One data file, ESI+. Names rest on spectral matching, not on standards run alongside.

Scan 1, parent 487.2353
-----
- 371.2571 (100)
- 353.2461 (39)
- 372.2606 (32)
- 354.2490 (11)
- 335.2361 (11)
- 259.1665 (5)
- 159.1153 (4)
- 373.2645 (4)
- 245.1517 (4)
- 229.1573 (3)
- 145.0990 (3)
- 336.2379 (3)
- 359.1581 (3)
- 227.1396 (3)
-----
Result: Best ion formula, uncertain: C24H39O8S+. Likely class: Steroids and steroid derivatives. RT = 4.5 min.
Structure candidates for C24H38O8S [M+H]+, most likely first: CC(CCC(=O)O)C1CCC2C3C(OS(=O)(=O)O)CC4CC(=O)CCC4(C)C3CC(O)C12C (0.22); CC(CCC(=O)O)C1CCC2C3C(O)C=C4CC(OS(=O)(=O)O)CCC4(C)C3CC(O)C12C (in silico) (0.03); other (0.75)
Peak formulas, by exact mass: m/z 371.2571 C21H39O3S+ loss of C3O5; m/z 353.2461 C21H37O2S+ loss of C3H2O6; m/z 335.2361 C21H35OS+ loss of C3H4O7; m/z 259.1665 C17H23O2+; m/z 159.1153 C12H15+

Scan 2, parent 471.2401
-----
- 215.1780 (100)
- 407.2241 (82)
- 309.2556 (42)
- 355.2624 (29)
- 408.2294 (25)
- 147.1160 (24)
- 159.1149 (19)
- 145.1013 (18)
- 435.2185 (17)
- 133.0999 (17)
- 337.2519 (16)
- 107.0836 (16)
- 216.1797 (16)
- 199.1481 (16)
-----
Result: Ion formula C24H39O7S+; adduct and structure open. RT = 4.6 min.
Structure candidates for C24H38O7S [M+H]+, most likely first: CC(CCC(=O)O)C1CCC2C3CCC4CC(OS(=O)(=O)O)CCC4(C)C3CC(=O)C12C (in silico) (0.13); other (0.87)
Peak formulas, by exact mass: m/z 355.2624 C21H39O2S+ loss of C3O5; m/z 337.2519 C21H37OS+ loss of C3H2O6; m/z 309.2556 C23H33+ loss of CH6O7S; m/z 215.1780 C16H23+; m/z 159.1149 C12H15+; m/z 147.1160 C11H15+; m/z 133.0999 C10H13+; m/z 107.0836 C8H11+

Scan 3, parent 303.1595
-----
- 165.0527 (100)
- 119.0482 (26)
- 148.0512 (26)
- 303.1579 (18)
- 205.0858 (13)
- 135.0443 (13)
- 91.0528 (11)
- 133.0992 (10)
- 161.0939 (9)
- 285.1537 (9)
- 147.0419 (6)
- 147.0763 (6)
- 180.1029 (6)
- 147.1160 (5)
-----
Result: Ion formula C18H23O4+; adduct and structure open. RT = 5.3 min.
Peak formulas, by exact mass: m/z 303.1579 C18H23O4+ precursor; m/z 165.0527 C9H9O3+ loss of C9H14O; m/z 161.0939 C11H13O+ loss of C7H10O3; m/z 148.0512 C9H8O2+•; m/z 147.1160 C11H15+ loss of C7H8O4; m/z 147.0419 C9H7O2+ loss of C9H16O2; m/z 133.0992 C10H13+ loss of C8H10O4; m/z 119.0482 C8H7O+ loss of C10H16O3; m/z 91.0528 C7H7+

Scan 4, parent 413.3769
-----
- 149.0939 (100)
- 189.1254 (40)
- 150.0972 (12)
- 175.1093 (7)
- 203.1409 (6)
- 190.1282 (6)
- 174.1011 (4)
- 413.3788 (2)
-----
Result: Ion formula C29H49O+; adduct and structure open. Likely class: Prenol lipids. RT = 8.0 min.
Peak formulas, by exact mass: m/z 203.1409 C14H19O+; m/z 189.1254 C13H17O+; m/z 175.1093 C12H15O+; m/z 149.0939 C10H13O+

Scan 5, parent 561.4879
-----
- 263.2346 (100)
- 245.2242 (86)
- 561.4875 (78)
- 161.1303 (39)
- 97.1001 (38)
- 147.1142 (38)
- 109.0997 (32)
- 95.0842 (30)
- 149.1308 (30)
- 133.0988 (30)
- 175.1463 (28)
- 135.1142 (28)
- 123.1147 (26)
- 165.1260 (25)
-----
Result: [M+H]+ of C36H64O4. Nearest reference: *OC(CC=CCCCCCCCC(=O)O)CCCCCC with * = one 18:2 acyl chain; the fit is partial. RT = 8.1 min.
Peak formulas, by exact mass: m/z 561.4875 C36H65O4+ precursor; m/z 263.2346 C18H31O+; m/z 245.2242 C18H29+; m/z 175.1463 C13H19+; m/z 165.1260 C11H17O+; m/z 161.1303 C12H17+; m/z 149.1308 C11H17+

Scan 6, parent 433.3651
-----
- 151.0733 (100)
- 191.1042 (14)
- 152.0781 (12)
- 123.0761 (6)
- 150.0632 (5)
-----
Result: Likely formula C28H48O3 ([M+H]+, ion C28H49O3+). RT = 8.8 min.
Structure candidates for C28H48O3 [M+H]+, most likely first: 13'-Hydroxy-gamma-tocopherol, Cc1c(O)cc2c(c1C)OC(C)(CCCC(C)CCCC(C)CCCC(C)CO)CC2 (0.30); Cc1cc(O)c(C)c2c1OC(C)(CCCC(C)CCCC(C)CCCC(C)CO)CC2 (in silico) (0.04); other (0.66)
Peak formulas, by exact mass: m/z 191.1042 C12H15O2+; m/z 151.0733 C9H11O2+

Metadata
Organism or sample type: Mus musculus
Instrument: impact
Method: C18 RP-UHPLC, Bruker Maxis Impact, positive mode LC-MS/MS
Tags: GNPS, Metabolomics, mus musculus
